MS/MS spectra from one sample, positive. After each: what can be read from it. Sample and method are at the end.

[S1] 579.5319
strong (>30%): 95.0853 [C7H11+] 109.1008 [C8H13+] 579.5326 [C37H71O4+ (precursor)]
medium (5-30%): 97.1009 [C7H13+] 111.1165 [C8H15+] 123.1164 [C9H15+] 137.1318 [C10H17+] 239.2361 [C16H31O+] 267.2675 [C18H35O+]
weak (<5%): 125.1319 [C9H17+] 151.1476 [C11H19+] 165.1633 [C12H21+] 179.1773 221.2255 [C16H29+] 249.2563 [C18H33+]
Best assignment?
Composition C37H71O4+; not identified further. Class: Glycerolipids. tR 3192 s.

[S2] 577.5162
strong (>30%): 95.0854 [C7H11+] 109.1009 [C8H13+] 577.5179 [C37H69O4+ (precursor)]
medium (5-30%): 93.0698 [C7H9+] 97.1010 [C7H13+] 111.1166 [C8H15+] 121.1009 [C9H13+] 123.1165 [C9H15+] 135.1164 [C10H15+] 137.1320 [C10H17+] 149.1320 [C11H17+] 151.1477 [C11H19+] 239.2362 [C16H31O+] 247.2415 [C18H31+] 265.2518 [C18H33O+]
weak (<5%): 99.0801 107.0852 [C8H11+] 111.0797 113.0959 [C7H13O+] 125.1321 [C9H17+] 163.1476 [C12H19+] 165.1631 [C12H21+] 177.1633 [C13H21+] 179.1794 191.1794 221.2256 [C16H29+]
Identity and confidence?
Composition C37H69O4+; not identified further. Class: Glycerolipids. tR 2954 s.

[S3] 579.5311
strong (>30%): 95.0854 [C7H11+] 97.1010 [C7H13+] 109.1009 [C8H13+] 123.1165 [C9H15+] 579.5331 [C37H71O4+ (precursor)]
medium (5-30%): 111.1166 [C8H15+] 125.1322 [C9H17+] 137.1321 [C10H17+] 151.1476 [C11H19+] 239.2361 [C16H31O+] 267.2673 [C18H35O+]
weak (<5%): 165.1633 [C12H21+] 179.1794 221.2255 [C16H29+] 249.2571 [C18H33+]
Annotation?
Composition C37H71O4+; not identified further. Class: Glycerolipids. tR 3132 s.

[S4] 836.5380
strong (>30%): 341.3040 [C21H41O3+] 651.5353 [C43H71O4+]
medium (5-30%): 91.0542 [C7H7+] 93.0697 [C7H9+] 95.0854 [C7H11+] 97.1007 [C7H13+] 107.0856 [C8H11+] 109.1011 [C8H13+] 117.0698 [C9H9+] 119.0853 [C9H11+] 123.1168 [C9H15+] 131.0853 [C10H11+] 133.1006 [C10H13+] 145.1005 [C11H13+] 155.0101 [C3H8O5P+] 159.1162 [C12H15+] 171.1156 [C13H15+] 173.1315 [C13H17+] 341.0033 [C13H10O9P+] 385.2735 [C25H37O3+] 594.5312 652.5154 [C38H70NO7+]
weak (<5%): 201.1651 272.0452 [C14H11NO3P+] 351.6507 508.1262 651.3082 743.9092
What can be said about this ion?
phosphatidylserine; PS 40:6; C46H78NO10P; [M+H]+. tR 2975 s.

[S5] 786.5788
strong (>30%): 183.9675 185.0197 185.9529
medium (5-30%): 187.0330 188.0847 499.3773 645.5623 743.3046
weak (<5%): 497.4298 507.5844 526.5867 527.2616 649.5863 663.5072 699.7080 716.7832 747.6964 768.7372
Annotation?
Not annotated. tR 3078 s.

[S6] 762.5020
strong (>30%): 91.0541 [C7H7+] 93.0697 [C7H9+] 95.0854 [C7H11+] 105.0697 [C8H9+] 117.0696 [C9H9+] 119.0853 [C9H11+] 121.1009 [C9H13+] 131.0852 [C10H11+] 184.0729 [C5H15NO4P+] 266.2838 [C18H36N+]
medium (5-30%): 97.1010 [C7H13+] 107.0853 [C8H11+] 109.1009 [C8H13+] 111.0439 [C6H7O2+] 123.1165 [C9H15+] 129.0698 [C10H9+] 133.1008 [C10H13+] 135.1165 [C10H15+] 137.0593 [C8H9O2+] 143.0851 [C11H11+] 145.1009 [C11H13+] 147.1165 [C11H15+] 149.1322 [C11H17+] 157.1008 [C12H13+] 159.1165 [C12H15+] 237.2207 [C16H29O+] 311.2573 [C19H35O3+] 621.4861 [C41H65O4+]
Best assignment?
Composition C43H73NO8P+; not identified further. Class: Glycerophospholipids. tR 2848 s.

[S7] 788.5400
strong (>30%): 184.0729 603.5343 [C39H71O4+]
medium (5-30%): 265.2526 [C18H33O+] 339.2875 [C21H39O3+] 647.5011 [C36H72O7P+]
weak (<5%): 95.0853 [C7H11+] 109.1011 [C8H13+] 120.0075 121.1002 [C9H13+] 136.8889 145.1499 155.1288 168.8978 311.2365 321.2574 360.3073 428.3012 624.1663 688.3011 690.4988
What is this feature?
phosphatidylserine; PS 36:2; C42H78NO10P; [M+H]+. tR 3003 s.

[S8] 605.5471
strong (>30%): 95.0854 [C7H11+] 97.1010 [C7H13+] 109.1010 [C8H13+] 121.1010 [C9H13+] 135.1165 [C10H15+] 605.5485 [C39H73O4+ (precursor)]
medium (5-30%): 93.0697 [C7H9+] 107.0853 [C8H11+] 111.1167 [C8H15+] 123.1166 [C9H15+] 137.1321 [C10H17+] 149.1321 [C11H17+] 151.1474 [C11H19+] 163.1477 [C12H19+] 165.1634 [C12H21+] 247.2412 [C18H31+] 265.2518 [C18H33O+] 267.2675 [C18H35O+]
weak (<5%): 97.0647 99.0803 111.0805 113.0958 117.0098 125.1320 [C9H17+] 153.1272 177.1633 179.1787 249.2562
What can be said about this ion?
Likely formula C39H74O5 ([M+H-H2O]+, ion C39H73O4+). tR 3161 s.

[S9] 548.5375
strong (>30%): 264.2679 [C18H34N+]
medium (5-30%): 252.2679 [C17H34N+] 282.2785 [C18H36NO+]
weak (<5%): 284.2939 530.5285 548.5398 [C36H70NO2+ (precursor)]
Best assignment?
Level 3: Cer 18:1;O2/18:0 | C36H71NO3 | [M+H-H2O]+. Double-bond positions are not determined. tR 2884 s.

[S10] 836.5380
strong (>30%): 341.3041 [C21H41O3+] 651.5331
medium (5-30%): 91.0541 [C7H7+] 93.0698 [C7H9+] 95.0854 [C7H11+] 97.1009 [C7H13+] 105.0696 [C8H9+] 107.0855 [C8H11+] 109.1010 [C8H13+] 117.0695 [C9H9+] 119.0852 [C9H11+] 121.1009 [C9H13+] 131.0853 [C10H11+] 133.1008 [C10H13+] 135.1165 [C10H15+] 143.0855 [C11H11+] 144.0652 [C6H10NO3+] 145.1006 [C11H13+] 147.1165 [C11H15+] 159.1166 [C12H15+] 162.0755 [C6H12NO4+] 184.0729 267.2687 [C18H35O+] 354.2991 [C21H40NO3+] 385.2738 [C25H37O3+] 398.2695 [C25H36NO3+] 695.4916 738.5603
Identity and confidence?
PS 40:6, C46H78NO10P, [M+H]+; phosphatidylserine by its class-specific fragments. Sum composition; the individual chains are not resolved. tR 2914 s.

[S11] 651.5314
strong (>30%): 91.0540 [C7H7+] 93.0697 [C7H9+] 95.0854 [C7H11+] 97.1010 [C7H13+] 105.0697 [C8H9+] 107.0853 [C8H11+] 109.1009 [C8H13+] 117.0695 [C9H9+] 119.0852 [C9H11+] 123.1165 [C9H15+] 131.0851 [C10H11+] 133.1008 [C10H13+] 145.1007 [C11H13+] 651.5328 [C43H71O4+ (precursor)]
medium (5-30%): 111.1166 [C8H15+] 121.1009 [C9H13+] 129.0695 [C10H9+] 135.1164 [C10H15+] 137.1321 [C10H17+] 143.0850 [C11H11+] 147.1165 [C11H15+] 157.1007 [C12H13+] 159.1164 [C12H15+] 161.1319 [C12H17+] 171.1161 [C13H15+] 173.1320 [C13H17+] 201.1632 [C15H21+] 341.3038 [C21H41O3+]
Best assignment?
Composition C43H71O4+; not identified further. tR 2910 s.

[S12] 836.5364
strong (>30%): 341.3040 [C21H41O3+] 651.5320
medium (5-30%): 91.0540 [C7H7+] 93.0696 [C7H9+] 95.0854 [C7H11+] 97.1008 [C7H13+] 105.0692 [C8H9+] 107.0846 [C8H11+] 109.1009 [C8H13+] 111.0280 [C2H7O5+] 117.0686 119.0852 [C9H11+] 131.0849 [C10H11+] 145.0994 157.1011 [C12H13+] 184.0712 267.2656 574.0819 614.9767 745.5643 806.5634
weak (<5%): 126.0241 170.8617 198.8956 258.7549 488.7984 672.3203 702.8286
What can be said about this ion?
phosphatidylserine; PS 40:6; C46H78NO10P; [M+H]+. tR 3036 s.

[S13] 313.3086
strong (>30%): 103.0751 [C5H11O2+] 313.3080 [C20H41O2+ (precursor)]
medium (5-30%): 95.0853 [C7H11+] 97.0646 [C6H9O+] 97.1009 [C7H13+] 101.0595 [C5H9O2+] 107.0852 [C8H11+] 109.1009 [C8H13+] 111.0802 [C7H11O+] 111.1165 [C8H15+] 117.0906 [C6H13O2+] 121.1008 [C9H13+] 123.1165 [C9H15+] 125.0957 [C8H13O+] 131.1064 [C7H15O2+] 135.1164 [C10H15+] 139.1113 [C9H15O+] 145.1218 [C8H17O2+] 149.1321 [C11H17+] 153.1269 [C10H17O+] 159.1374 [C9H19O2+] 163.1476 [C12H19+] 173.1528 [C10H21O2+] 187.1686 [C11H23O2+] 201.1842 [C12H25O2+] 215.2000 [C13H27O2+ (loss of C7H14)] 229.2156 [C14H29O2+ (loss of C6H12)] 243.2311 [C15H31O2+ (loss of C5H10)]
Identity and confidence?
Composition C20H41O2+; not identified further. tR 2892 s.

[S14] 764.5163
strong (>30%): 480.3310 623.4978 666.4418 [C41H63O5P+•] 746.7102
medium (5-30%): 184.0472 344.0348 402.3805 460.2552 483.0807 514.4691 544.5015 592.2556 600.1586 724.4445 755.2998
weak (<5%): 347.8193 459.1696
Annotation?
PE 38:6, C43H74NO8P, [M+H]+; phosphatidylethanolamine by its class-specific fragments. tR 3034 s.

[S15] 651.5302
strong (>30%): 91.0540 [C7H7+] 93.0697 [C7H9+] 95.0853 [C7H11+] 97.1009 [C7H13+] 105.0696 [C8H9+] 107.0852 [C8H11+] 109.1009 [C8H13+] 117.0695 [C9H9+] 119.0852 [C9H11+] 131.0851 [C10H11+] 133.1008 [C10H13+] 145.1007 [C11H13+] 651.5327 [C43H71O4+ (precursor)]
medium (5-30%): 111.1165 [C8H15+] 121.1008 [C9H13+] 123.1165 [C9H15+] 129.0695 [C10H9+] 135.1161 [C10H15+] 143.0849 [C11H11+] 147.1163 [C11H15+] 157.1007 [C12H13+] 159.1163 [C12H15+] 161.1318 [C12H17+] 171.1161 [C13H15+] 173.1317 [C13H17+] 201.1632 [C15H21+] 267.2674 [C18H35O+] 341.3039 [C21H41O3+]
Which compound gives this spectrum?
Likely formula C43H72O5 ([M+H-H2O]+, ion C43H71O4+). Class: Glycerolipids. tR 3031 s.

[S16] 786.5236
strong (>30%): 184.0727 [C5H15NO4P+]
medium (5-30%): 601.5174 [C39H69O4+] 645.4824 [C36H70O7P+]
weak (<5%): 95.0853 109.1006 120.9650 124.9996 135.1149 185.0739 187.1337 337.2700 339.2882 350.2685 491.8383 663.4947 688.4490 688.5212 722.4461
What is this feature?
Likely formula C42H76NO10P ([M+H]+, ion C42H77NO10P+). Class: Glycerophospholipids. tR 2833 s.

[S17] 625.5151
strong (>30%): 91.0541 [C7H7+] 93.0697 [C7H9+] 95.0854 [C7H11+] 105.0697 [C8H9+] 107.0853 [C8H11+] 109.1009 [C8H13+] 117.0696 [C9H9+] 119.0852 [C9H11+] 121.1009 [C9H13+] 131.0851 [C10H11+] 133.1008 [C10H13+]
medium (5-30%): 97.0646 [C6H9O+] 97.1010 [C7H13+] 111.1166 [C8H15+] 123.1165 [C9H15+] 129.0695 [C10H9+] 135.1165 [C10H15+] 143.0850 [C11H11+] 145.1007 [C11H13+] 147.1164 [C11H15+] 149.1322 [C11H17+] 157.1007 [C12H13+] 159.1164 [C12H15+] 161.1322 [C12H17+] 171.1163 [C13H15+] 203.1786 [C15H23+] 339.2885 [C21H39O3+] 625.5169 [C41H69O4+ (precursor)]
Identity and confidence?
Likely formula C41H70O5 ([M+H-H2O]+, ion C41H69O4+). tR 3180 s.

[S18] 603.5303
strong (>30%): 95.0854 [C7H11+] 97.1010 [C7H13+] 109.1010 [C8H13+] 121.1009 [C9H13+] 123.1166 [C9H15+] 135.1165 [C10H15+] 265.2519 [C18H33O+] 603.5338 [C39H71O4+ (precursor)]
medium (5-30%): 93.0698 [C7H9+] 107.0853 [C8H11+] 111.0803 [C7H11O+] 111.1167 [C8H15+] 137.1322 [C10H17+] 149.1321 [C11H17+] 151.1478 [C11H19+] 153.1269 [C10H17O+] 161.1321 [C12H17+] 163.1476 [C12H19+] 165.1634 [C12H21+] 247.2412 [C18H31+] 263.2362 [C18H31O+] 287.2360 [C20H31O+]
weak (<5%): 119.0854 [C9H11+] 125.1325 [C9H17+] 133.1009 [C10H13+] 147.1166 [C11H15+] 175.1475 [C13H19+] 177.1633 [C13H21+]
Annotation?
Likely formula C39H72O5 ([M+H-H2O]+, ion C39H71O4+). tR 2986 s.

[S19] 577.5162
strong (>30%): 95.0854 [C7H11+] 109.1009 [C8H13+] 577.5179 [C37H69O4+ (precursor)]
medium (5-30%): 97.1010 [C7H13+] 111.1166 [C8H15+] 121.1009 [C9H13+] 123.1165 [C9H15+] 135.1164 [C10H15+] 137.1320 [C10H17+] 149.1320 [C11H17+] 151.1476 [C11H19+] 165.1633 [C12H21+] 239.2363 [C16H31O+] 247.2413 [C18H31+] 265.2519 [C18H33O+]
weak (<5%): 93.0698 [C7H9+] 97.0647 99.0803 107.0853 [C8H11+] 111.0803 113.0959 [C7H13O+] 125.1322 [C9H17+] 163.1478 [C12H19+] 177.1635 179.1778 191.1791 221.2259
Identity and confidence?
Composition C37H69O4+; not identified further. Class: Glycerolipids. tR 2890 s.

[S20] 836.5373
strong (>30%): 651.5325
medium (5-30%): 91.0540 [C7H7+] 93.0696 [C7H9+] 95.0853 [C7H11+] 97.1009 [C7H13+] 105.0697 [C8H9+] 107.0854 [C8H11+] 109.1008 [C8H13+] 117.0690 [C9H9+] 119.0851 [C9H11+] 123.1170 [C9H15+] 131.0850 [C10H11+] 133.1001 [C10H13+] 145.1011 [C11H13+] 159.1158 [C12H15+] 184.0731 185.0756 341.3040 [C21H41O3+] 354.2952 385.2668 398.2715
weak (<5%): 143.0859 [C11H11+] 147.1173 161.1347 171.1174 199.1472 311.2387 582.7351
Which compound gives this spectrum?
Level 3: PS 40:6 | C46H78NO10P | [M+H]+. Sum composition; the individual chains are not resolved. tR 3101 s.

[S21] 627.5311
strong (>30%): 91.0541 [C7H7+] 95.0853 [C7H11+] 105.0696 [C8H9+] 109.1009 [C8H13+] 119.0852 [C9H11+] 627.5330 [C41H71O4+ (precursor)]
medium (5-30%): 93.0697 [C7H9+] 97.1009 [C7H13+] 99.0802 [C6H11O+] 107.0852 [C8H11+] 111.1168 [C8H15+] 117.0695 [C9H9+] 121.1008 [C9H13+] 123.1165 [C9H15+] 131.0851 [C10H11+] 133.1008 [C10H13+] 135.1165 [C10H15+] 137.1320 [C10H17+] 145.1006 [C11H13+] 147.1164 [C11H15+] 149.1316 [C11H17+] 159.1165 [C12H15+] 161.1321 [C12H17+] 163.1476 [C12H19+] 175.1477 [C13H19+] 203.1787 [C15H23+] 239.2362 [C16H31O+] 313.2732 [C19H37O3+]
Annotation?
Likely formula C41H72O5 ([M+H-H2O]+, ion C41H71O4+). Class: Glycerolipids. tR 2895 s.

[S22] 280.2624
strong (>30%): 245.2255 [C18H29+ (loss of H2O + NH3)] 263.2362 [C18H31O+ (loss of NH3)] 280.2625 [C18H34NO+ (precursor)]
medium (5-30%): 95.0853 [C7H11+] 109.1009 [C8H13+] 114.0910 [C6H12NO+] 123.1165 [C9H15+] 128.1066 [C7H14NO+] 149.1320 [C11H17+] 151.1477 [C11H19+] 165.1632 [C12H21+] 179.1788 [C13H23+]
weak (<5%): 97.1010 [C7H13+] 121.1008 [C9H13+] 133.1008 [C10H13+] 135.1165 [C10H15+] 137.1320 [C10H17+] 142.1222 [C8H16NO+] 147.1164 [C11H15+] 156.1378 [C9H18NO+] 161.1319 163.1477 [C12H19+] 170.1534 [C10H20NO+] 175.1475 184.1689 [C11H22NO+ (loss of C7H12)] 189.1631 198.1846 [C12H24NO+ (loss of C6H10)] 221.2257
Which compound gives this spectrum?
Composition C18H34NO+; not identified further. Class: Fatty Acyls. tR 2856 s.

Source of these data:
Organism or sample type: Mus musculus
Instrument: LTQ Orbitrap Velos
Treatment: wild-type West Nile virus
Strain: C57BL/6J
Method: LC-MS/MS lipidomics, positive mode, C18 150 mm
Material: brain cortex
Time: 6 days
Extract: MPLEx chloroform/methanol, lipid phase
Project: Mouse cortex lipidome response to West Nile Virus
Tags: omics, lipidomics, WNV
